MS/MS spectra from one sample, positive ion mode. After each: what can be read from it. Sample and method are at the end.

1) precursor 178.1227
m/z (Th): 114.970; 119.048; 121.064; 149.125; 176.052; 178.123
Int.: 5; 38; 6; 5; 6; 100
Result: The ion is C11H16NO+. Eluted at 3.2 min.
Annotated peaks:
- m/z 178.123 C11H16NO+ (precursor)
- m/z 121.064 C8H9O+ loss of C3H7N
- m/z 119.048 C8H7O+ loss of C3H9N

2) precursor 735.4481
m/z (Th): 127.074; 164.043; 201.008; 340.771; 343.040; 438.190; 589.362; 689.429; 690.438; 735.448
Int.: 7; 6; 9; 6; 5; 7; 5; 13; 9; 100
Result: Formula only (level 4): C43H55FN8O2, [M+H]+. Eluted at 6.5 min.
Annotated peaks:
- m/z 735.448 C43H56FN8O2+ (precursor)
- m/z 438.190 C26H24N5O2+

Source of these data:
MS platform: maXis
Study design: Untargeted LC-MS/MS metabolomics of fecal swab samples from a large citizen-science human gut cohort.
Sample: run type: blank
Project: AmericanGut3K dataset
